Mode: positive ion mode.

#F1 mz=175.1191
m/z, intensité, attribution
70.0654, 100, C4H8N+ (loss of C2H7N3O2)
175.1191, 78, C6H15N4O2+ (precursor)
60.0560, 74, 
116.0707, 67, C5H10NO2+ (loss of CH5N3)
130.0977, 26, C5H12N3O+ (loss of CH3NO)
158.0924, 22, C6H12N3O2+ (loss of NH3)
112.0870, 8, C5H10N3+ (loss of CH5NO2)
72.0810, 5, C4H10N+ (loss of C2H5N3O2)
157.1084, 4, C6H13N4O+ (loss of H2O)
71.0687, 4, 
117.0740, 3, 
115.0867, 3, C5H11N2O+ (loss of CH4N2O)
Assignment: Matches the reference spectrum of Arginine. Formula C6H14N4O2, ion [M+H]+, structure N(CCCC(N)C(=O)O)C(=N)N. No standard was run, so an isomer is possible. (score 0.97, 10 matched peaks). Eluted at 14 s.

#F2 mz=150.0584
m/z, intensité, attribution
104.0529, 100, C4H10NS+ (loss of CH2O2)
56.0499, 97, C3H6N+ (loss of C2H6O2S)
133.0320, 76, C5H9O2S+ (loss of NH3)
61.0110, 30, C2H5S+ (loss of C3H7NO2)
102.0550, 28, C4H8NO2+ (loss of CH4S)
87.0263, 12, C4H7S+ (loss of CH5NO2)
150.0585, 11, C5H12NO2S+ (precursor)
74.0602, 8, C3H8NO+ (loss of C2H4OS)
105.0562, 5, 
84.0445, 5, C4H6NO+ (loss of CH6OS)
74.0239, 4, C2H4NO2+ (loss of C3H8S)
134.0354, 4, 
57.0533, 3, 
85.0285, 2, C4H5O2+ (loss of CH7NS)
85.0478, 2, 
Assignment: [M+H]+, C5H11NO2S, CSCCC(N)C(=O)O, Methionine [level 2] No standard was run, so an isomer is possible. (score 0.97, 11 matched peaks). Eluted at 17 s.

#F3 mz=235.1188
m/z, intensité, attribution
235.1189, 100, C11H15N4O2+ (precursor)
110.0714, 22, C5H8N3+ (loss of C6H7NO2)
70.0654, 10, C4H8N+ (loss of C7H7N3O2)
162.1025, 6, C9H12N3+ (loss of C2H3NO2)
132.9875, 6, 
166.0612, 5, C7H8N3O2+ (loss of C4H7N)
207.1243, 4, C10H15N4O+ (loss of CO)
118.0864, 4, 
82.0526, 2, 
103.0130, 2, 
217.1083, 2, C11H13N4O+ (loss of H2O)
138.0666, 1, C6H8N3O+ (loss of C5H7NO)
84.0809, 1, 
111.0748, 1, 
190.0977, 1, C10H12N3O+ (loss of CH3NO)
60.0448, 1, 
74.0603, 1, 
163.1057, 1, 
147.0029, 1, 
83.0604, 1, 
148.0606, 1, 
Assignment: Level 2: Cyclo(his-pro) | C11H14N4O2 | [M+H]+ | O=C1NC(Cc2cnc[nH]2)C(=O)N2CCCC12. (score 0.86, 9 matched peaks). Eluted at 17 s.

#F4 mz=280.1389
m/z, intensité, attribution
262.1284, 100, C11H20NO6+ (loss of H2O)
216.1230, 52, C10H18NO4+ (loss of CH2O2 + H2O)
244.1178, 47, C11H18NO5+ (loss of 2 H2O)
72.0810, 27, C4H10N+
118.0863, 26, C5H12NO2+ (loss of C6H10O5)
130.0865, 18, C6H12NO2+ (loss of C5H10O5)
234.1334, 13, C10H20NO5+ (loss of CH2O2)
263.1318, 12, 
198.1128, 12, C10H16NO3+ (loss of CH6O4)
84.0808, 11, C5H10N+ (loss of C6H12O7)
127.0392, 8, 
97.0284, 7, C5H5O2+ (loss of C6H17NO5)
102.0914, 6, C5H12NO+ (loss of C6H10O6)
245.1213, 6, 
217.1265, 5, 
69.0338, 5, 
196.0972, 4, C10H14NO3+ (loss of CH8O4)
143.0579, 4, 
161.0681, 3, 
85.0285, 3, C4H5O2+ (loss of C7H17NO5)
221.0185, 3, 
114.0915, 3, C6H12NO+ (loss of C5H10O6)
280.1386, 3, C11H22NO7+ (precursor)
150.0914, 3, C9H12NO+ (loss of C2H10O6)
104.1070, 2, 
86.0965, 2, C5H12N+ (loss of C6H10O7)
174.9689, 2, 
99.0441, 2, 
Assignment: Level 3: related to the [M+H]+ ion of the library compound, CC(C)(C)C(N)C(=O)OCC(=O)C(O)C(O)C(O)CO, with -CH2 (-14.0157 Da). Formula C11H21NO7, [M+H]+. The link is tentative. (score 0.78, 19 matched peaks). Eluted at 17 s.

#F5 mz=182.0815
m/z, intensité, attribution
136.0760, 100, C8H10NO+ (loss of CH2O2)
165.0547, 39, C9H9O3+ (loss of NH3)
123.0442, 36, C7H7O2+ (loss of C2H5NO)
119.0493, 21, C8H7O+ (loss of CH5NO2)
147.0442, 19, C9H7O2+ (loss of H2O + NH3)
113.9638, 11, 
137.0793, 9, 
182.0814, 7, C9H12NO3+ (precursor)
91.0542, 6, C7H7+ (loss of C2H5NO3)
166.0580, 5, 
131.9745, 3, 
95.0491, 3, C6H7O+ (loss of C3H5NO2)
124.0476, 3, 
69.0338, 2, 
141.9588, 2, 
148.0475, 2, 
Assignment: Tyrosine, C9H11NO3, [M+H]+, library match (level 2). SMILES NC(Cc1ccc(O)cc1)C(=O)O. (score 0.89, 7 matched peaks). Eluted at 17 s.

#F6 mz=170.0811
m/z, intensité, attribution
152.0707, 100, C8H10NO2+ (loss of H2O)
170.0812, 45, C8H12NO3+ (precursor)
134.0603, 33, C8H8NO+ (loss of 2 H2O)
130.0502, 29, C5H8NO3+ (loss of C3H4)
84.0445, 27, C4H6NO+ (loss of C4H6O2)
72.0810, 25, C4H10N+ (loss of C4H2O3)
89.0420, 14, 
100.1121, 11, 
153.0741, 10, 
84.0809, 7, C5H10N+ (loss of C3H2O3)
86.0965, 7, C5H12N+ (loss of C3O3)
70.0654, 5, C4H8N+ (loss of C4H4O3)
126.0551, 5, C6H8NO2+ (loss of C2H4O)
143.1181, 4, 
124.0760, 3, 
110.0714, 3, 
135.0636, 3, 
156.0768, 3, 
98.0601, 3, 
122.0603, 3, 
61.0111, 3, 
81.0336, 3, 
110.0602, 2, 
69.0701, 2, 
83.0605, 2, 
126.0916, 2, 
Assignment: Ion C8H12NO3+, likely [M+H]+ of C8H11NO3; structure open. Confidence 0.96. Eluted at 19 s.
Possible structures for C8H11NO3 [M+H]+ (probability): pyridoxine, Cc1ncc(CO)c(CO)c1O, p=0.36; none of these, p=0.64

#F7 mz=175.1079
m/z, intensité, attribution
72.0810, 100, C4H10N+ valine immonium
129.1024, 72, C6H13N2O+ (loss of CH2O2)
118.0863, 64, C5H12NO2+ (loss of C2H3NO)
70.0654, 21, C4H8N+ (loss of C3H7NO3)
60.0560, 15, 
116.0707, 15, C5H10NO2+ (loss of C2H5NO)
130.1057, 5, 
158.0923, 5, 
130.0977, 5, 
73.0843, 4, 
119.0897, 4, 
175.1079, 3, C7H15N2O3+ (precursor)
129.0184, 2, 
55.0547, 2, C4H7+ (loss of C3H8N2O3)
139.0029, 2, 
Assignment: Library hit: Gly-Val; C7H14N2O3; [M+H]+; CC(C)C(NC(=O)CN)C(=O)O. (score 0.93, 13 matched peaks). Eluted at 21 s.

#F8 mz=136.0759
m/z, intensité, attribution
91.0542, 100, C7H7+ (loss of CH3NO)
136.0760, 73, C8H10NO+ (precursor)
119.0493, 60, C8H7O+ (loss of NH3)
87.0999, 47, 
86.0965, 13, 
121.0649, 7, 
92.0576, 6, 
120.0525, 5, 
118.0653, 5, C8H8N+ (loss of H2O)
88.1032, 4, 
110.0350, 4, 
94.0400, 4, 
89.1066, 3, 
109.0650, 3, 
Assignment: Ion formula C8H10NO+; adduct and structure open. Possibly formed in the source. Confidence 1.00. Eluted at 21 s.

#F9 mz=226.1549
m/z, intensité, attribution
209.1286, 100, C11H17N2O2+ (loss of NH3)
211.1443, 90, 
226.1550, 55, C11H20N3O2+ (precursor)
84.0808, 23, C5H10N+ (loss of C6H10N2O2)
127.0868, 22, C6H11N2O+ (loss of C5H9NO)
86.0965, 17, C5H12N+ (loss of C6H8N2O2)
183.1495, 17, C10H19N2O+ (loss of HNCO)
125.0712, 15, C6H9N2O+ (loss of C5H11NO)
179.1180, 13, C10H15N2O+ (loss of CH5NO)
70.0654, 13, C4H8N+ (loss of C7H12N2O2)
210.1322, 13, 
129.1024, 7, C6H13N2O+ (loss of C5H7NO)
110.0714, 6, C5H8N3+ (loss of C6H12O2)
72.0810, 6, C4H10N+ (loss of C7H10N2O2)
112.0758, 6, C6H10NO+ (loss of C5H10N2O)
181.1337, 6, C10H17N2O+ (loss of CH3NO)
84.0444, 4, C4H6NO+ (loss of C7H14N2O)
99.0917, 4, 
156.0767, 3, 
138.1280, 3, 
209.0382, 2, 
82.0652, 2, 
116.0708, 2, 
191.1181, 2, 
Assignment: Ion formula C11H20N3O2+; adduct and structure open. Confidence 0.93. Eluted at 21 s.

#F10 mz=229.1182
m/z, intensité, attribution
70.0654, 100, C4H8N+ (loss of C6H9NO4)
211.1443, 99, 
184.1084, 91, 
229.1183, 82, C10H17N2O4+ (precursor)
72.0810, 67, C4H10N+ (loss of C6H7NO4)
159.0764, 58, C6H11N2O3+ (loss of C4H6O)
115.0867, 56, C5H11N2O+ (loss of C5H6O3)
183.1131, 55, C9H15N2O2+ (loss of CH2O2)
84.0445, 52, C4H6NO+ (loss of C6H11NO3)
193.0976, 37, C10H13N2O2+ (loss of 2 H2O)
118.0863, 37, C5H12NO2+ (loss of C5H5NO2)
211.1079, 35, C10H15N2O3+ (loss of H2O)
90.0549, 33, C3H8NO2+ (loss of C7H9NO2)
212.1028, 30, 
86.0965, 29, C5H12N+ (loss of C5H5NO4)
127.0868, 28, C6H11N2O+ (loss of C4H6O3)
212.1478, 24, 
139.0869, 24, C7H11N2O+ (loss of C3H6O3)
84.0809, 23, C5H10N+ (loss of C5H7NO4)
141.0661, 22, C6H9N2O2+ (loss of C4H8O2)
175.0868, 20, C10H11N2O+ (loss of 3 H2O)
183.1495, 19, 
113.0710, 19, C5H9N2O+ (loss of C5H8O3)
151.0867, 17, C8H11N2O+ (loss of C2H6O3)
129.1024, 15, C6H13N2O+ (loss of C4H4O3)
147.0918, 13, C9H11N2+ (loss of CH6O4)
97.0761, 10, C5H9N2+ (loss of C5H8O4)
81.0336, 10, C5H5O+ (loss of C5H12N2O3)
Assignment: Ion formula C10H17N2O4+; adduct and structure open. Confidence 0.99. Eluted at 22 s.

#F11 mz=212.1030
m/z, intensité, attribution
212.1031, 100, C9H14N3O3+ (precursor)
195.0768, 66, C9H11N2O3+ (loss of NH3)
166.0975, 53, C8H12N3O+ (loss of CH2O2)
125.0711, 21, C6H9N2O+ (loss of C3H5NO2)
196.0803, 8, 
184.1083, 7, C8H14N3O2+ (loss of CO)
153.0659, 6, C7H9N2O2+ (loss of C2H5NO)
167.1008, 5, 
197.0924, 4, 
70.0654, 4, C4H8N+ (loss of C5H6N2O3)
138.1028, 3, C7H12N3+ (loss of C2H2O3)
127.0868, 2, 
89.0419, 2, 
126.0744, 1, 
Assignment: Ion formula C9H14N3O3+; adduct and structure open. Confidence 1.00. Eluted at 22 s.

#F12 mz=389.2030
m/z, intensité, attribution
147.0766, 100, C5H11N2O3+
86.0965, 75, C5H12N+
130.0501, 60, C5H8NO3+
215.1390, 25, C10H19N2O3+ (loss of C6H10N2O4)
84.0444, 21, C4H6NO+
84.0808, 18, C5H10N+
129.1024, 18, C6H13N2O+
243.1338, 14, C11H19N2O4+ (loss of C5H10N2O3)
258.1083, 13, C10H16N3O5+ (loss of C6H13NO2)
102.0550, 10, C4H8NO2+
241.0817, 9, C10H13N2O5+ (loss of C6H16N2O2)
132.1021, 8, C6H14NO2+
149.0234, 7, C8H5O3+
189.1236, 6, C8H17N2O3+
101.0710, 6, C4H9N2O+
148.0799, 6, 
72.0810, 5, C4H10N+
87.0998, 4, 
223.0712, 4, 
240.0979, 4, 
129.0660, 4, 
276.1187, 4, 
197.1289, 3, 
70.0654, 3, 
131.0534, 3, 
216.1425, 3, 
152.1068, 2, 
147.1129, 2, 
Assignment: Ion C16H29N4O7+, likely [M+H]+ of C16H28N4O7; structure open. Confidence 0.98. Eluted at 23 s.
Possible structures for C16H28N4O7 [M+H]+ (probability): Leu-Glu-Gln, CC(C)CC(N)C(=O)NC(CCC(=O)O)C(=O)NC(CCC(N)=O)C(=O)O, p=0.09; Ile-Glu-Gln, CCC(C)C(N)C(=O)NC(CCC(=O)O)C(=O)NC(CCC(N)=O)C(=O)O, p=0.06; none of these, p=0.85

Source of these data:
Species: Lactobacillus reuteri
Mass spectrometer: Q Exactive
Preparation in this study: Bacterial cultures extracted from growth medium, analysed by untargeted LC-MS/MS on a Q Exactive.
Treatment: no bile acids (control)
Time: 0 h
Material: bacterial culture
Strain: G000016825 | Limosilactobacillus reuteri CF48-3A
Study: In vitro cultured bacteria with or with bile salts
